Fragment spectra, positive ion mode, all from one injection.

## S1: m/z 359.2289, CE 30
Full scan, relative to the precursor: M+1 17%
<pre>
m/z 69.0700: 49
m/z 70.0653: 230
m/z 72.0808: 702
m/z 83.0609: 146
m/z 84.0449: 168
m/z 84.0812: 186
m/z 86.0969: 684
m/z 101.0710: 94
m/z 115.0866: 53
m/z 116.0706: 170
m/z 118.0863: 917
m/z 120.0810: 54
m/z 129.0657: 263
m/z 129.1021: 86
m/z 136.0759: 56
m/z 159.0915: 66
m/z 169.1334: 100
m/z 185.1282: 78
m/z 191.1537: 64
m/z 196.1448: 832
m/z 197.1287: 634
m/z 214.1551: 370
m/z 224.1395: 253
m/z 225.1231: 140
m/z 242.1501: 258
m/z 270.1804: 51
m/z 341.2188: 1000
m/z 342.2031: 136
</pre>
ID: Likely formula C16H30N4O5 ([M+H]+, ion C16H31N4O5+). Estimated probability 0.97. RT = 5.8 min.
Peaks: m/z 69.0700 C5H9+; m/z 70.0653 C4H8N+; m/z 72.0808 C4H10N+; m/z 83.0609 C4H7N2+; m/z 84.0449 C4H6NO+; m/z 84.0812 C5H10N+; m/z 86.0969 C5H12N+; m/z 101.0710 C4H9N2O+; m/z 115.0866 C5H11N2O+; m/z 116.0706 C5H10NO2+; m/z 118.0863 C5H12NO2+; m/z 120.0810 C8H10N+; m/z 129.0657 C5H9N2O2+; m/z 129.1021 C6H13N2O+; m/z 136.0759 C8H10NO+; m/z 159.0915 C10H11N2+; m/z 169.1334 C9H17N2O+; m/z 185.1282 C9H17N2O2+; m/z 191.1537 C12H19N2+; m/z 196.1448 C10H18N3O+; m/z 197.1287 C10H17N2O2+; m/z 214.1551 C10H20N3O2+; m/z 224.1395 C11H18N3O2+; m/z 225.1231 C11H17N2O3+; m/z 242.1501 C11H20N3O3+; m/z 341.2188 C16H29N4O4+ (loss of H2O); m/z 342.2031 C16H28N3O5+ (loss of NH3)
Chance of each structure for C16H30N4O5 [M+H]+: 0.10 Gln-Leu-Val, CC(C)CC(NC(=O)C(N)CCC(N)=O)C(=O)NC(C(=O)O)C(C)C; 0.08 Gln-Ile-Val, CCC(C)C(NC(=O)C(N)CCC(N)=O)C(=O)NC(C(=O)O)C(C)C; 0.82 something else

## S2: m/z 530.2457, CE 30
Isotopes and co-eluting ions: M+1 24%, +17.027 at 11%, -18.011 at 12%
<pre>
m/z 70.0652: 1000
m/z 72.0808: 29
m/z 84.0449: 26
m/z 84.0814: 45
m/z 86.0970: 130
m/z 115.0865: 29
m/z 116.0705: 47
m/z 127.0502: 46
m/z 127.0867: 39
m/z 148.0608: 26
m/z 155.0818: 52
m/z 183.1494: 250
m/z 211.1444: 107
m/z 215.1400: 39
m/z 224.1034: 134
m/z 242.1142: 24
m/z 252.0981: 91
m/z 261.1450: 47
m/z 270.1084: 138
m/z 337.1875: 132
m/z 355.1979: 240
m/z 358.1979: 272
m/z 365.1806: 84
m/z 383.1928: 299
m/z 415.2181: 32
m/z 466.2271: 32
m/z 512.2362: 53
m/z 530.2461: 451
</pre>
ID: Likely formula C22H35N5O10 ([M+H]+, ion C22H36N5O10+). Likely class: Polypeptides. Estimated probability 0.98. RT = 5.8 min.
Peaks: m/z 70.0652 C4H8N+; m/z 84.0814 C5H10N+; m/z 86.0970 C5H12N+; m/z 116.0705 C5H10NO2+; m/z 127.0502 C5H7N2O2+; m/z 155.0818 C7H11N2O2+; m/z 183.1494 C10H19N2O+; m/z 211.1444 C11H19N2O2+; m/z 224.1034 C10H14N3O3+; m/z 252.0981 C11H14N3O4+; m/z 261.1450 C11H21N2O5+; m/z 270.1084 C11H16N3O5+; m/z 337.1875 C16H25N4O4+; m/z 355.1979 C16H27N4O5+; m/z 358.1979 C16H28N3O6+; m/z 365.1806 C16H29O9+; m/z 512.2362 C22H34N5O9+ (loss of H2O); m/z 530.2461 C22H36N5O10+ precursor

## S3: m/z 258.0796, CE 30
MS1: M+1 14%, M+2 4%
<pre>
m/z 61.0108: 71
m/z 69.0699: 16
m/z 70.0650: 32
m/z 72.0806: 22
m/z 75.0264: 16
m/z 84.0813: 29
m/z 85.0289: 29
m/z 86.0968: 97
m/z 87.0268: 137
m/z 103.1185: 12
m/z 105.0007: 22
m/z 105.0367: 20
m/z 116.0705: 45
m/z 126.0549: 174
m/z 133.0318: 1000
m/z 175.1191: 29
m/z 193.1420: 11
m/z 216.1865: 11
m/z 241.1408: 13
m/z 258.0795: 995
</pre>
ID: The ion is best explained as C11H16NO4S+. RT = 5.8 min.
Peaks: m/z 61.0108 C2H5S+; m/z 86.0968 C5H12N+; m/z 87.0268 C4H7S+; m/z 116.0705 C5H10NO2+; m/z 126.0549 C6H8NO2+; m/z 133.0318 C5H9O2S+; m/z 258.0795 C11H16NO4S+ precursor

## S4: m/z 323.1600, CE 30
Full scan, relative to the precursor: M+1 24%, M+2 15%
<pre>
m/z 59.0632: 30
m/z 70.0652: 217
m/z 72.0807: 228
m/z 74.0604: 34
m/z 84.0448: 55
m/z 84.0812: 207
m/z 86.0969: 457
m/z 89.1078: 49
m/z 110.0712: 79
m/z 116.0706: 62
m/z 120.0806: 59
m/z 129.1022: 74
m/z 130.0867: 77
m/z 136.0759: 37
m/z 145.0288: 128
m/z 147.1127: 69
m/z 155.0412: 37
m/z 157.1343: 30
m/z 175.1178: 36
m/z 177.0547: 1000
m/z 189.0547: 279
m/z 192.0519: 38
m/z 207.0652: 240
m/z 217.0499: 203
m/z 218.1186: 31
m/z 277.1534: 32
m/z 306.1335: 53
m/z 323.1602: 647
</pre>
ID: Likely formula C16H22N2O5 ([M+H]+, ion C16H23N2O5+). Estimated probability 0.75. RT = 5.8 min.
Peaks: m/z 70.0652 C4H8N+; m/z 72.0807 C4H10N+; m/z 84.0448 C4H6NO+; m/z 84.0812 C5H10N+; m/z 86.0969 C5H12N+; m/z 89.1078 C4H13N2+; m/z 116.0706 C5H10NO2+; m/z 120.0806 C8H10N+; m/z 129.1022 C6H13N2O+; m/z 130.0867 C6H12NO2+; m/z 145.0288 C9H5O2+; m/z 147.1127 C6H15N2O2+; m/z 177.0547 C10H9O3+; m/z 189.0547 C11H9O3+; m/z 207.0652 C11H11O4+; m/z 306.1335 C16H20NO5+ (loss of NH3); m/z 323.1602 C16H23N2O5+ precursor

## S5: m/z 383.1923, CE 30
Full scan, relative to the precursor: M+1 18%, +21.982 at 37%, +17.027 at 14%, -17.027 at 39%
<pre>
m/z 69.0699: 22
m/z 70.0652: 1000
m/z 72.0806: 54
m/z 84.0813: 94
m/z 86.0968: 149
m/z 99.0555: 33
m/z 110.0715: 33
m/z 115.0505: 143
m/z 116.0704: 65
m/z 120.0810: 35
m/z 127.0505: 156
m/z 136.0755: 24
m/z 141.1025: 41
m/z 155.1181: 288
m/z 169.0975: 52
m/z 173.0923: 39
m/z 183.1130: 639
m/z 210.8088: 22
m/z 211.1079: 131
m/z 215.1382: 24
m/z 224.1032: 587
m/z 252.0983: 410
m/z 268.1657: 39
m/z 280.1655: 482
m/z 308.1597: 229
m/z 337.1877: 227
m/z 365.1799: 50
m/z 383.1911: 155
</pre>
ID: Composition C17H27N4O6+; not identified further. Another ion of the same compound would help confirm this. Estimated probability 0.95. Possibly an in-source product of S2. RT = 5.8 min.
Peaks: m/z 70.0652 C4H8N+; m/z 72.0806 C4H10N+; m/z 84.0813 C5H10N+; m/z 86.0968 C5H12N+; m/z 115.0505 C4H7N2O2+; m/z 116.0704 C5H10NO2+; m/z 127.0505 C5H7N2O2+; m/z 141.1025 C7H13N2O+; m/z 155.1181 C8H15N2O+; m/z 169.0975 C8H13N2O2+; m/z 183.1130 C9H15N2O2+; m/z 211.1079 C10H15N2O3+; m/z 224.1032 C10H14N3O3+; m/z 252.0983 C11H14N3O4+; m/z 280.1655 C14H22N3O3+; m/z 337.1877 C16H25N4O4+ (loss of CH2O2); m/z 383.1911 C17H27N4O6+ precursor

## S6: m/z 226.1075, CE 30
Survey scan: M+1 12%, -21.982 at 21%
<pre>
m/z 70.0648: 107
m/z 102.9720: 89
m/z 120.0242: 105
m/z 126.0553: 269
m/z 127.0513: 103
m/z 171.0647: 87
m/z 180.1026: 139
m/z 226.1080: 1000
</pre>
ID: Composition C11H16NO4+; not identified further. Estimated probability 0.96. RT = 5.8 min.
Peaks: m/z 70.0648 C4H8N+; m/z 126.0553 C6H8NO2+; m/z 171.0647 C8H11O4+ (loss of C3H5N); m/z 180.1026 C10H14NO2+ (loss of CH2O2); m/z 226.1080 C11H16NO4+ precursor

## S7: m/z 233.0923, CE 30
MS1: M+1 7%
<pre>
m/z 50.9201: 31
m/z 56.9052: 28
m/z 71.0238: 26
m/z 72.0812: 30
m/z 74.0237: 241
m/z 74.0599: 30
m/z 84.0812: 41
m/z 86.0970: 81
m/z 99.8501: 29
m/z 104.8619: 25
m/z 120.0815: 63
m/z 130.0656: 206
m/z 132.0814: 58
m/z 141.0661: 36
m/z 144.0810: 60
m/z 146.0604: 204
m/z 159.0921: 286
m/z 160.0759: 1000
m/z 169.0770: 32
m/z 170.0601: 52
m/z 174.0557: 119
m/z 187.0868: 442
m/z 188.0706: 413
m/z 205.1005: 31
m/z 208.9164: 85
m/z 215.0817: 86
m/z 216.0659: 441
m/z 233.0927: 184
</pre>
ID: Likely formula C12H12N2O3 ([M+H]+, ion C12H13N2O3+). Estimated probability 0.77. RT = 5.8 min.
Peaks: m/z 74.0237 C2H4NO2+; m/z 120.0815 C8H10N+; m/z 130.0656 C9H8N+; m/z 132.0814 C9H10N+; m/z 144.0810 C10H10N+ (loss of C2H3NO3); m/z 146.0604 C9H8NO+ (loss of C3H5NO2); m/z 159.0921 C10H11N2+ (loss of C2H2O3); m/z 160.0759 C10H10NO+ (loss of C2H3NO2); m/z 170.0601 C11H8NO+ (loss of CH5NO2); m/z 174.0557 C10H8NO2+ (loss of C2H5NO); m/z 187.0868 C11H11N2O+ (loss of CH2O2); m/z 188.0706 C11H10NO2+ (loss of CH3NO); m/z 215.0817 C12H11N2O2+ (loss of H2O); m/z 216.0659 C12H10NO3+ (loss of NH3); m/z 233.0927 C12H13N2O3+ precursor
Chance of each structure for C12H12N2O3 [M+H]+: 0.13 1-formyl-d-tryptophan, NC(Cc1cn(C=O)c2ccccc12)C(=O)O; 0.10 O=CNC(Cc1c[nH]c2ccccc12)C(=O)O; 0.77 something else

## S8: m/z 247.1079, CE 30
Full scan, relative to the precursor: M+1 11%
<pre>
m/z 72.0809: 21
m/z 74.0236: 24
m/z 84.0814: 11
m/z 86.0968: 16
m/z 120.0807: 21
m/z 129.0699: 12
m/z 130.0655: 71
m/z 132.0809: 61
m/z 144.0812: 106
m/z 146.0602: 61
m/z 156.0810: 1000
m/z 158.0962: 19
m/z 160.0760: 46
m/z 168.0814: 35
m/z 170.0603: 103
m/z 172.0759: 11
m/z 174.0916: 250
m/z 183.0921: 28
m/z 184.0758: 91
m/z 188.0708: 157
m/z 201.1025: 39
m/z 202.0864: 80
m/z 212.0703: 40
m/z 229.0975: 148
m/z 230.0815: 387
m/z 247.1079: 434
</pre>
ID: Likely formula C13H14N2O3 ([M+H]+, ion C13H15N2O3+). Estimated probability 0.95. RT = 5.8 min.
Peaks: m/z 130.0655 C9H8N+; m/z 132.0809 C9H10N+; m/z 144.0812 C10H10N+; m/z 146.0602 C9H8NO+; m/z 156.0810 C11H10N+ (loss of C2H5NO3); m/z 160.0760 C10H10NO+ (loss of C3H5NO2); m/z 170.0603 C11H8NO+ (loss of C2H7NO2); m/z 174.0916 C11H12NO+ (loss of C2H3NO2); m/z 184.0758 C12H10NO+ (loss of CH5NO2); m/z 188.0708 C11H10NO2+ (loss of C2H5NO); m/z 202.0864 C12H12NO2+ (loss of CH3NO); m/z 212.0703 C13H10NO2+ (loss of H2O + NH3); m/z 229.0975 C13H13N2O2+ (loss of H2O); m/z 230.0815 C13H12NO3+ (loss of NH3); m/z 247.1079 C13H15N2O3+ precursor
Chance of each structure for C13H14N2O3 [M+H]+: 0.43 O=C(O)C1Cc2c([nH]c3ccccc23)C(CO)N1; 0.04 2-amino-5-(1H-indol-3-yl)-4-oxopentanoic acid, NC(CC(=O)Cc1c[nH]c2ccccc12)C(=O)O; 0.53 something else

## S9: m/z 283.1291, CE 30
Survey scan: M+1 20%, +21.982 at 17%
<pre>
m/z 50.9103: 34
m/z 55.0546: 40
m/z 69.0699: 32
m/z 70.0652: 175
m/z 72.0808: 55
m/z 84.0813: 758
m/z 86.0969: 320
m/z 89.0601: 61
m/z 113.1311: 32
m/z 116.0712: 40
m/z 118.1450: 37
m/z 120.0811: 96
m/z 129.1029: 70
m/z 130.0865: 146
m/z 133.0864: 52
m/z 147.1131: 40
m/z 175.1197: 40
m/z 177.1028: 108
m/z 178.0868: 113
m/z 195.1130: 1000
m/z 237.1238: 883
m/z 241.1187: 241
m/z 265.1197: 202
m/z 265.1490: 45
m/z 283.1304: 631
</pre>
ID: Likely formula C13H18N2O5 ([M+H]+, ion C13H19N2O5+). Likely class: Carboxylic acids and derivatives. Estimated probability 0.94. RT = 5.8 min.
Peaks: m/z 70.0652 C4H8N+; m/z 72.0808 C4H10N+; m/z 84.0813 C5H10N+; m/z 86.0969 C5H12N+; m/z 89.0601 C4H9O2+; m/z 120.0811 C8H10N+; m/z 129.1029 C6H13N2O+; m/z 130.0865 C6H12NO2+; m/z 133.0864 C6H13O3+; m/z 177.1028 C10H13N2O+; m/z 178.0868 C10H12NO2+; m/z 195.1130 C10H15N2O2+ (loss of C3H4O3); m/z 237.1238 C12H17N2O3+ (loss of CH2O2); m/z 241.1187 C11H17N2O4+ (loss of C2H2O); m/z 283.1304 C13H19N2O5+ precursor

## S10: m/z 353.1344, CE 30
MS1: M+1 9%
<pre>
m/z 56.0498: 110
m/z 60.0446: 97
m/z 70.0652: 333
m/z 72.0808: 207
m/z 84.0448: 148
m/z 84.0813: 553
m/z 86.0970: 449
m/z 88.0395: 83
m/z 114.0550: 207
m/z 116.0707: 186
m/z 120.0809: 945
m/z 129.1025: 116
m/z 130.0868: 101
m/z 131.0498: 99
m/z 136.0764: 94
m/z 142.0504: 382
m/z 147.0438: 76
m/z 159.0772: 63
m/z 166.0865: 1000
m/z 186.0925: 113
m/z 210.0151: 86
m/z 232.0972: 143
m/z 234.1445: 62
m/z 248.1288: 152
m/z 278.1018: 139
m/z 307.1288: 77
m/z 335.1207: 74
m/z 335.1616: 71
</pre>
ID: Likely formula C16H20N2O7 ([M+H]+, ion C16H21N2O7+). Likely class: Carboxylic acids and derivatives. Estimated probability 0.97. RT = 5.8 min.
Peaks: m/z 56.0498 C3H6N+; m/z 60.0446 C2H6NO+; m/z 70.0652 C4H8N+; m/z 72.0808 C4H10N+; m/z 84.0448 C4H6NO+; m/z 84.0813 C5H10N+; m/z 86.0970 C5H12N+; m/z 88.0395 C3H6NO2+; m/z 114.0550 C5H8NO2+; m/z 116.0707 C5H10NO2+; m/z 120.0809 C8H10N+; m/z 129.1025 C6H13N2O+; m/z 130.0868 C6H12NO2+; m/z 131.0498 C9H7O+; m/z 136.0764 C8H10NO+; m/z 142.0504 C6H8NO3+; m/z 147.0438 C9H7O2+; m/z 159.0772 C6H11N2O3+; m/z 166.0865 C9H12NO2+; m/z 186.0925 C12H12NO+; m/z 232.0972 C13H14NO3+; m/z 248.1288 C14H18NO3+; m/z 278.1018 C14H16NO5+ (loss of C2H5NO2); m/z 307.1288 C15H19N2O5+ (loss of CH2O2)

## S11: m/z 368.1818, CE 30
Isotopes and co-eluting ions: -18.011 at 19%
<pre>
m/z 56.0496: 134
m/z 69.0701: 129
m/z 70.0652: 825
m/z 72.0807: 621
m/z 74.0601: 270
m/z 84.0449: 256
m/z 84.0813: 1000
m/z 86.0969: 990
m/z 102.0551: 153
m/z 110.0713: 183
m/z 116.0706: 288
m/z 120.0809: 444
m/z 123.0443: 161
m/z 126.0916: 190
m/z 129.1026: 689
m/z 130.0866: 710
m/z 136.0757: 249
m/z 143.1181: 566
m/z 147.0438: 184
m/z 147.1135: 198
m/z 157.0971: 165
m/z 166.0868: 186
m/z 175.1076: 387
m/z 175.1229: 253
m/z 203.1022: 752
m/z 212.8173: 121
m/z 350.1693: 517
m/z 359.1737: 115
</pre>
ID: Likely formula C17H25N3O6 ([M+H]+, ion C17H26N3O6+). Estimated probability 0.93. RT = 5.8 min.
Peaks: m/z 56.0496 C3H6N+; m/z 69.0701 C5H9+; m/z 70.0652 C4H8N+; m/z 72.0807 C4H10N+; m/z 74.0601 C3H8NO+; m/z 84.0449 C4H6NO+; m/z 84.0813 C5H10N+; m/z 86.0969 C5H12N+; m/z 102.0551 C4H8NO2+; m/z 110.0713 C5H8N3+; m/z 116.0706 C5H10NO2+; m/z 120.0809 C8H10N+; m/z 123.0443 C7H7O2+; m/z 126.0916 C7H12NO+; m/z 129.1026 C6H13N2O+; m/z 130.0866 C6H12NO2+; m/z 136.0757 C8H10NO+; m/z 143.1181 C7H15N2O+; m/z 147.0438 C9H7O2+; m/z 147.1135 C6H15N2O2+; m/z 157.0971 C7H13N2O2+; m/z 166.0868 C9H12NO2+; m/z 175.1076 C7H15N2O3+; m/z 175.1229 C11H15N2+; m/z 203.1022 C8H15N2O4+

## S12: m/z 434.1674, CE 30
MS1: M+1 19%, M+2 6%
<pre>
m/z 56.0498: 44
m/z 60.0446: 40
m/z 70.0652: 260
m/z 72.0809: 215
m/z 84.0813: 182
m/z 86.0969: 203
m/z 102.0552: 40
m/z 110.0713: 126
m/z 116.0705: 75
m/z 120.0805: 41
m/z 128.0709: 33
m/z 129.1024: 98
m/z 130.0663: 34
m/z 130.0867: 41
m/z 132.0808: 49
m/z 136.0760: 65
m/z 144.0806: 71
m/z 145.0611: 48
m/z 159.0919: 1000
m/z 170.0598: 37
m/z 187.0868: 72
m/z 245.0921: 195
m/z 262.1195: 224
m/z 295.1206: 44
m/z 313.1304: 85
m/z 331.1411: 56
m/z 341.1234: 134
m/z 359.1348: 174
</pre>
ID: Likely formula C19H23N5O7 ([M+H]+, ion C19H24N5O7+). Likely class: Polypeptides. Estimated probability 1.00. RT = 5.8 min.
Peaks: m/z 56.0498 C3H6N+; m/z 70.0652 C4H8N+; m/z 72.0809 C4H10N+; m/z 84.0813 C5H10N+; m/z 86.0969 C5H12N+; m/z 110.0713 C5H8N3+; m/z 116.0705 C5H10NO2+; m/z 120.0805 C8H10N+; m/z 129.1024 C6H13N2O+; m/z 130.0867 C6H12NO2+; m/z 132.0808 C9H10N+; m/z 136.0760 C8H10NO+; m/z 144.0806 C10H10N+; m/z 145.0611 C5H9N2O3+; m/z 159.0919 C10H11N2+; m/z 187.0868 C11H11N2O+; m/z 245.0921 C13H13N2O3+; m/z 262.1195 C13H16N3O3+; m/z 313.1304 C16H17N4O3+; m/z 331.1411 C16H19N4O4+; m/z 359.1348 C17H19N4O5+ (loss of C2H5NO2)
Chance of each structure for C19H23N5O7 [M+H]+: 0.08 NCC(=O)NC(CC(=O)O)C(=O)NC(Cc1c[nH]c2ccccc12)C(=O)NCC(=O)O (in silico); 0.04 NC(CC(=O)O)C(=O)NCC(=O)NC(Cc1c[nH]c2ccccc12)C(=O)NCC(=O)O (in silico); 0.88 something else

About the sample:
Acquired on: Thermo Q Exactive Orbitrap
Run type: pooled QC
Sample: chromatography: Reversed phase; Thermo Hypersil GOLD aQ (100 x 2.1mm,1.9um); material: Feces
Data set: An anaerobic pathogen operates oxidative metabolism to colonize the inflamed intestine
